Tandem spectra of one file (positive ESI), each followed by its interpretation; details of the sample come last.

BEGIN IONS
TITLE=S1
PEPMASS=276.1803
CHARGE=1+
95.049 12 C6H7O+
95.086 14 C7H11+
97.065 31 C6H9O+
99.044 36 C5H7O2+
101.060 28 C5H9O2+
111.081 26 C7H11O+
127.075 26 C7H11O2+
139.075 15 C8H11O2+
153.091 12
159.117 14 C12H15+
163.112 24 C11H15O+
177.127 22 C12H17O+
205.123 72 C13H17O2+
211.133 19 C12H19O3+
223.133 100 C13H19O3+
241.107 22
241.144 86 C13H21O4+
259.154 46 C13H23O5+
END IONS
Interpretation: C13H26NO5+; most likely C13H22O5 as [M+NH4]+. No structure assigned. RT 118 s.

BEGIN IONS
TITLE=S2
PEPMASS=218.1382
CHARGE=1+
93.070 4
95.049 7 C6H7O+
95.086 4
99.044 27 C5H7O2+
101.060 12 C5H9O2+
111.081 6 C7H11O+
119.085 5 C9H11+
123.081 7
127.075 9 C7H11O2+
137.096 11 C9H13O+
139.075 4 C8H11O2+
141.091 6 C8H13O2+
155.070 5 C8H11O3+
155.107 16 C9H15O2+
165.091 24 C10H13O2+
172.953 5
183.102 100 C10H15O3+
184.105 4
END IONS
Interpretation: C10H20NO4+; most likely C10H16O4 as [M+NH4]+. No structure assigned. RT 119 s.
Candidates for C10H16O4 [M+NH4]+, with the chance of each: 0.17 6,9-dioxo-decanoic acid, CC(=O)CCC(=O)CCCCC(=O)O | 0.83 none of these

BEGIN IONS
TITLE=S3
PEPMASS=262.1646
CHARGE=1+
81.070 57 C6H9+
95.086 44 C7H11+
101.060 27 C5H9O2+
109.065 43 C7H9O+
123.081 100
139.076 22 C8H11O2+
141.091 24 C8H13O2+
151.076 47 C9H11O2+
163.112 27 C11H15O+
167.107 65 C10H15O2+
179.107 28 C11H15O2+
187.097 23 C9H15O4+
191.107 32 C12H15O2+
197.118 37 C11H17O3+
209.118 90 C12H17O3+
227.128 92 C12H19O4+
243.123 32
245.139 74 C12H21O5+
END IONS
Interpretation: C12H24NO5+; most likely C12H20O5 as [M+NH4]+. No structure assigned. RT 119 s.

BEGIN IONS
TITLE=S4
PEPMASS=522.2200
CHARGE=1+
85.029 55 C4H5O2+
97.028 20 C5H5O2+
99.044 12 C5H7O2+
103.039 75 C4H7O3+
109.029 15 C6H5O2+
127.039 100 C6H7O3+
145.050 63 C6H9O4+
163.060 42 C6H11O5+
181.086 50 C10H13O3+
187.060 6 C8H11O5+
199.097 37 C10H15O4+
209.081 13 C11H13O4+
223.096 11 C12H15O4+
261.113 7 C15H17O4+
265.108 13 C14H17O5+
289.109 13
307.115 12
447.347 7
END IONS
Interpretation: C22H36NO13+; most likely C22H32O13 as [M+NH4]+. No structure assigned. RT 119 s.

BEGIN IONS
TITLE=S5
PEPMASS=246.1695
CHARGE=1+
81.070 64 C6H9+
95.049 66 C6H7O+
95.086 39 C7H11+
99.044 87 C5H7O2+
101.060 50 C5H9O2+
107.085 33 C8H11+
109.065 64 C7H9O+
151.112 42 C10H15O+
153.091 68 C9H13O2+
165.091 44 C10H13O2+
167.107 57 C10H15O2+
169.086 38 C9H13O3+
183.101 40 C10H15O3+
193.122 53 C12H17O2+
209.118 57
211.097 47
211.133 100 C12H19O3+
228.196 57
END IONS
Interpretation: Composition C12H24NO4+; not identified further. RT 120 s.

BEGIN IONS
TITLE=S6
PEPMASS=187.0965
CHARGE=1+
67.055 2
79.055 13 C6H7+
81.070 25 C6H9+
93.070 2
95.086 38 C7H11+
99.081 1
101.023 2
105.070 12 C8H9+
107.086 1
123.081 100
124.084 2
133.065 1
135.080 1
141.091 17 C8H13O2+
151.076 20 C9H11O2+
153.091 2
169.086 8 C9H13O3+
187.097 8 C9H15O4+ (precursor)
END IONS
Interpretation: Composition C9H15O4+; not identified further. RT 120 s.

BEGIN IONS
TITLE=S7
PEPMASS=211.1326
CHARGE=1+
71.049 24 C4H7O+
93.070 28 C7H9+
95.049 37 C6H7O+
99.044 100 C5H7O2+
105.070 18 C8H9+
107.086 24 C8H11+
109.065 33 C7H9O+
123.081 23
133.101 32
135.081 27
147.081 18 C10H11O+
151.112 21 C10H15O+
153.091 26 C9H13O2+
165.091 21 C10H13O2+
169.123 21 C10H17O2+
193.050 20
193.085 24
193.122 30 C12H17O2+
END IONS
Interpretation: Composition C12H19O3+; not identified further. RT 121 s.

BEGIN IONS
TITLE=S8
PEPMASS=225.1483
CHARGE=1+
71.050 25 C4H7O+
95.049 50 C6H7O+
95.086 43 C7H11+
99.044 73 C5H7O2+
107.086 40 C8H11+
109.065 37 C7H9O+
111.080 24 C7H11O+
119.086 53 C9H11+
121.101 62
123.081 100
125.096 26
139.076 41 C8H11O2+
143.107 29 C8H15O2+
149.096 75 C10H13O+
161.133 38 C12H17+
165.128 34 C11H17O+
189.128 27 C13H17O+
207.136 67
END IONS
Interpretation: Composition C13H21O3+; not identified further. RT 121 s.

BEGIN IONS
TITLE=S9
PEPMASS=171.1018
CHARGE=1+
55.055 17 C4H7+
71.049 20 C4H7O+
72.045 18
79.055 50 C6H7+
81.070 18 C6H9+
83.086 18 C6H11+
88.953 24
89.071 31
93.070 75 C7H9+
107.086 100 C8H11+
111.044 20 C6H7O2+
111.081 45 C7H11O+
124.084 20
125.096 81
135.081 44
148.977 25
150.062 18
153.091 57 C9H13O2+
END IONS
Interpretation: C9H15O3+; most likely C9H14O3 as [M+H]+. No structure assigned. RT 122 s.

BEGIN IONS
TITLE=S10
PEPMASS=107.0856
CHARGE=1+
65.039 6 C5H5+
67.055 7 C5H7+
79.055 97 C6H7+
80.050 1
80.058 3
87.004 2
91.054 100 C7H7+
92.057 3
92.062 2
95.049 7
105.070 42
107.086 90 C8H11+ (precursor)
END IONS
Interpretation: Composition C8H11+; not identified further. RT 122 s.

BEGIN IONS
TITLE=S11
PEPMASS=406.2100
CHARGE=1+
85.029 3
97.028 1
107.049 4 C7H7O+
145.049 1
145.065 2
149.096 2
155.071 3
167.070 100 C9H11O3+
168.074 4
177.091 23 C11H13O2+
180.087 1
209.117 37 C12H17O3+
210.121 2
227.128 18 C12H19O4+
END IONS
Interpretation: C18H32NO9+; most likely C18H28O9 as [M+NH4]+. No structure assigned. RT 123 s.

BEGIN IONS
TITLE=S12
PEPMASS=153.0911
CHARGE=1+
65.039 15 C5H5+
79.055 50 C6H7+
81.070 23 C6H9+
91.054 15 C7H7+
93.070 96 C7H9+
95.049 33 C6H7O+
107.086 76 C8H11+
109.065 14 C7H9O+
109.101 29 C8H13+
111.044 100 C6H7O2+
111.081 49 C7H11O+
122.031 17
125.060 62 C7H9O2+
125.096 48
131.036 26
135.080 49
135.117 18
153.091 39 C9H13O2+ (precursor)
END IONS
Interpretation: Composition C9H13O2+; not identified further. RT 123 s.

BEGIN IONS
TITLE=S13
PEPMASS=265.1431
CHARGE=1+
95.049 16 C6H7O+
105.070 14 C8H9+
111.044 42 C6H7O2+
119.086 16 C9H11+
131.086 10 C10H11+
133.065 13 C9H9O+
145.101 15 C11H13+
147.081 24 C10H11O+
159.081 19 C11H11O+
159.117 17 C12H15+
175.076 35 C11H11O2+
187.112 17 C13H15O+
189.091 14 C12H13O2+
193.086 51 C11H13O3+
211.112 10 C15H15O+
229.123 10 C15H17O2+
247.133 12 C15H19O3+
265.143 100 C15H21O4+ (precursor)
END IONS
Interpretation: Composition C15H21O4+; not identified further. RT 124 s.

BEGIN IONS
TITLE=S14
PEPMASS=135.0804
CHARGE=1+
55.018 10 C3H3O+
56.965 5
67.055 3
71.029 3
73.065 12
79.055 35 C6H7+
91.054 18 C7H7+
93.070 47 C7H9+
94.065 3
95.049 3
105.070 8 C8H9+
107.049 3
107.086 100 C8H11+
109.065 5 C7H9O+
117.070 7 C9H9+
119.086 3
123.039 2
135.081 64
END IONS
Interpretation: Composition C9H11O+; not identified further. RT 124 s.

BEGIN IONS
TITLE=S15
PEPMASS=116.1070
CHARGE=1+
56.965 3
57.034 2 C3H5O+
57.070 3 C4H9+
69.070 1 C5H9+
71.050 2 C4H7O+
71.086 16 C5H11+
74.060 22 C3H8NO+
81.070 1
86.060 2 C4H8NO+
88.076 15 C4H10NO+
98.097 1
99.081 3 C6H11O+
116.107 100 C6H14NO+ (precursor)
END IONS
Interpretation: Composition C6H14NO+; not identified further. Likely class: Fatty Acyls. RT 124 s.

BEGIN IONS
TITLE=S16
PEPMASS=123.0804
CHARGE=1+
56.965 26
67.055 6 C5H7+
70.013 13
79.018 100 C5H3O+
79.054 11 C6H7+
81.070 5 C6H9+
88.023 55
93.070 1
95.049 3
95.086 11 C7H11+
97.028 2
105.070 3
123.080 14
END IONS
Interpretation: C8H11O+; most likely C8H10O as [M+H]+. No structure assigned. RT 124 s.

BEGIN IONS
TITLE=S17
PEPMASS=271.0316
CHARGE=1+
65.039 1
68.050 2
92.050 19 C6H6N+ (*c1ccc(N)cc1)
108.044 32 C6H6NO+
110.060 3 C6H8NO+
116.028 3 C3H6N3S+
156.012 100 C6H6NO2S+ (*S(=O)(=O)c1ccc(N)cc1)
157.015 2
271.032 10 C9H11N4O2S2+ (precursor)
END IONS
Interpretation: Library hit: sulfamethizole; C9H10N4O2S2; [M+H]+; Cc1nnc(NS(=O)(=O)c2ccc(N)cc2)s1. (Benzene and substituted derivatives). RT 125 s.

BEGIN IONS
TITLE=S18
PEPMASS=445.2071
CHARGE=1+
95.049 6 C6H7O+
111.044 16 C6H7O2+
119.086 5 C9H11+
145.101 5 C11H13+
147.080 6 C10H11O+
155.107 5
159.081 6 C11H11O+
159.117 7 C12H15+
175.076 11 C11H11O2+
187.112 8 C13H15O+
189.091 5 C12H13O2+
193.086 24 C11H13O3+
199.112 9 C14H15O+
211.112 6 C15H15O+
217.123 8 C14H17O2+
229.122 6 C15H17O2+
247.133 22 C15H19O3+
265.143 100 C15H21O4+
END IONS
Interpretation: C21H32O10, [M+H]+, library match (level 2). SMILES CC(C=CC1(O)C2(C)COC1(C)CC(OC1OC(CO)C(O)C(O)C1O)C2)=CC(=O)O Stereochemistry is not determined. (Lipids and lipid-like molecules / Prenol lipids). RT 125 s.

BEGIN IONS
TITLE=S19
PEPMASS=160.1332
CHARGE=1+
56.965 4
62.061 100 C2H8NO+
71.086 33 C5H11+
72.938 9
90.948 6
91.054 6
95.086 4
97.065 4
99.081 22 C6H11O+
105.070 5
113.964 45
129.070 7
131.086 9
131.974 24
137.987 4
142.123 7 C8H16NO+
143.107 21 C8H15O2+
160.133 7 C8H18NO2+ (precursor)
END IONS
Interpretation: Composition C8H18NO2+; not identified further. Likely class: Organonitrogen compounds. RT 126 s.

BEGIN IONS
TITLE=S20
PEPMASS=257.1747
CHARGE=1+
85.065 8 C5H9O+
93.070 4
95.049 4 C6H7O+
97.065 6 C6H9O+
99.044 7 C5H7O2+
99.081 5 C6H11O+
101.060 4
111.081 100 C7H11O+
121.101 7
123.081 8
125.096 18
127.076 8 C7H11O2+
139.112 5 C9H15O+
141.091 6 C8H13O2+
163.112 7 C11H15O+
181.123 11 C11H17O2+
221.154 13 C14H21O2+
239.165 6 C14H23O3+
END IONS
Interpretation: Composition C14H25O4+; not identified further. RT 127 s.

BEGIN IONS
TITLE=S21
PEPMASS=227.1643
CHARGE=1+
71.050 45 C4H7O+
93.070 31 C7H9+
99.044 100 C5H7O2+
99.081 21
107.086 25 C8H11+
109.101 28 C8H13+
121.101 22
123.081 94
127.075 29 C7H11O2+
133.101 53
135.081 22
149.096 19 C10H13O+
149.133 27 C11H17+
151.112 65 C10H15O+
153.091 32 C9H13O2+
173.133 34 C13H17+
191.143 40 C13H19O+
209.154 86 C13H21O2+
END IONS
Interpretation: Level 3: related to the [M+H]+ ion of 7-methylidene-10-oxo-4-propan-2-ylundec-5-enoic acid, C=C(C=CC(CCC(=O)O)C(C)C)CCC(C)=O, with -C2H2 (-26.0157 Da). Ion C13H23O3+, neutral C13H22O3. The scaffold is a hypothesis. RT 129 s.

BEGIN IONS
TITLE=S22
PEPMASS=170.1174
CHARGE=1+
55.055 42 C4H7+
67.055 27 C5H7+
79.055 36 C6H7+
81.070 37 C6H9+
83.086 62 C6H11+
93.070 35 C7H9+
97.101 92 C7H13+
99.044 26 C5H7O2+
107.086 91 C8H11+
109.101 27 C8H13+
111.081 23 C7H11O+
124.112 42 C8H14N+
125.096 100
135.081 41
141.055 34
142.123 28 C8H16NO+
153.091 33 C9H13O2+
170.118 61 C9H16NO2+ (precursor)
END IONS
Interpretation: Composition C9H16NO2+; not identified further. RT 130 s.

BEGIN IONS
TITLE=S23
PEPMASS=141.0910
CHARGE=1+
56.965 6
57.070 6 C4H9+
67.055 12 C5H7+
71.050 5 C4H7O+
72.938 7
81.070 21 C6H9+
85.029 7 C4H5O2+
85.065 5 C5H9O+
95.049 44 C6H7O+
95.086 100 C7H11+
97.065 47 C6H9O+
99.044 8 C5H7O2+
99.081 5 C6H11O+
113.096 5 C7H13O+
113.964 18
123.081 10
131.974 9
141.091 15 C8H13O2+ (precursor)
END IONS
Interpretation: Composition C8H13O2+; not identified further. RT 130 s.

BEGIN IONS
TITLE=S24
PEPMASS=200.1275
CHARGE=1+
93.070 28 C7H9+
95.049 41 C6H7O+
95.086 26 C7H11+
97.065 23 C6H9O+
107.049 95 C7H7O+
119.086 27 C9H11+
121.101 18
123.081 32
125.060 27 C7H9O2+
128.951 53
135.946 19
137.096 17 C9H13O+
146.962 41
147.081 46 C10H11O+
153.091 19 C9H13O2+
158.962 19
165.091 100 C10H13O2+
183.102 25 C10H15O3+
END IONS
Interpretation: C10H18NO3+; most likely C10H14O3 as [M+NH4]+. No structure assigned. RT 131 s.

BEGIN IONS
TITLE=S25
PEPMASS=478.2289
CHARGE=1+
69.034 30 C4H5O+
85.029 31 C4H5O2+
87.044 42 C4H7O2+
97.029 57 C5H5O2+
107.049 70 C7H7O+
115.039 100 C5H7O3+
127.039 10 C6H7O3+
133.050 77 C5H9O4+
145.050 12 C6H9O4+
149.060 33 C9H9O2+
149.096 36 C10H13O+
150.076 17 C5H12NO4+
173.060 10 C11H9O2+
173.096 15 C12H13O+
191.107 14 C12H15O2+
203.071 13 C12H11O3+
215.107 10 C14H15O2+
245.118 13 C15H17O3+
END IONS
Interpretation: [M+NH4]+ of C21H32O11; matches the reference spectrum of OC1C(OCC2OC(OC(C)CCc3ccc(O)cc3)C(O)C(O)C2O)OCC1(O)CO. Regioisomers cannot be ruled out by MS2. Class: Lipids and lipid-like molecules > Fatty Acyls. RT 131 s.

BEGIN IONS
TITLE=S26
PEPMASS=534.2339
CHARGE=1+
85.065 3
133.065 3
135.044 3
137.060 100 C8H9O2+
147.044 5 C9H7O2+
149.060 9 C9H9O2+
161.060 12 C10H9O2+
162.067 3
167.070 12 C9H11O3+
179.070 7 C10H11O3+
221.059 3
253.086 2
265.084 4
271.097 33 C16H15O4+
273.113 5 C16H17O4+
285.112 8 C17H17O4+
297.112 10 C18H17O4+
315.122 11 C18H19O5+
END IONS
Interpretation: C27H36NO10+; most likely C27H32O10 as [M+NH4]+. No structure assigned. Likely class: Dibenzylbutane lignans. RT 131 s.
Candidates for C27H32O10 [M+NH4]+, with the chance of each: 0.44 COc1cc(C(O)C(CO)Oc2ccc(C(O)C(CO)c3ccc(O)c(OC)c3)cc2OC)ccc1O | 0.06 COc1cc(C(O)C(CO)Oc2ccc(C(O)C(CO)Oc3ccccc3OC)cc2OC)ccc1O | 0.50 none of these

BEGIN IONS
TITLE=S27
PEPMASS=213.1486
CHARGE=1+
57.034 35 C3H5O+
71.050 50 C4H7O+
93.070 59 C7H9+
95.086 67 C7H11+
99.044 66 C5H7O2+
107.049 51 C7H7O+
107.086 50 C8H11+
109.101 36 C8H13+
119.086 49 C9H11+
135.117 82 C10H15+
137.096 100 C9H13O+
153.091 56 C9H13O2+
155.107 69 C9H15O2+
159.117 56 C12H15+
167.071 89
177.091 40
177.128 59 C12H17O+
195.102 48
END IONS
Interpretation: C12H21O3+; most likely C12H20O3 as [M+H]+. No structure assigned. RT 132 s.

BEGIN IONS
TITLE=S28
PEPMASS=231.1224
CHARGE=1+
55.055 16 C4H7+
57.034 11
69.070 13 C5H9+
79.054 4 C6H7+
83.086 100 C6H11+
93.070 7 C7H9+
95.086 6 C7H11+
111.081 52 C7H11O+
121.065 5 C8H9O+
121.101 8
129.091 13 C7H13O2+
139.075 9 C8H11O2+
149.096 5 C10H13O+
157.086 27 C8H13O3+
167.107 6 C10H15O2+
175.097 75 C8H15O4+
213.112 42 C11H17O4+
231.123 42 C11H19O5+ (precursor)
END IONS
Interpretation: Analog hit: Suberyl glycine | O=C(O)CCCCCCC(=O)NCC(=O)O | [M+H]+ | delta -0.9952 | +CH -N. Formula C11H18O5, [M+H]+. The scaffold is a hypothesis. RT 134 s.

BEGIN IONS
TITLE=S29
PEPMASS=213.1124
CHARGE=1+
83.086 45 C6H11+
93.070 20 C7H9+
95.086 19 C7H11+
107.049 40 C7H7O+
107.086 13 C8H11+
111.081 28 C7H11O+
135.080 18
135.117 14 C10H15+
137.096 17 C9H13O+
140.047 13 C7H8O3+•
155.070 17 C8H11O3+
157.086 15 C8H13O3+
163.039 13
163.076 31 C10H11O2+
167.070 100 C9H11O3+
175.097 27 C8H15O4+
195.102 24 C11H15O3+
213.113 97 C11H17O4+ (precursor)
END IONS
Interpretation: Composition C11H17O4+; not identified further. RT 134 s.

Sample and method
Source: Homo sapiens
Acquired on: Q Exactive
Clinical group: healthy
Material: arm skin
Extract: ethanol-water (9:1)
Method: C18 positive ESI, Q Exactive
Dataset: Amerindians UrbanizationGradient
Keywords: feces, urine, skin, urban
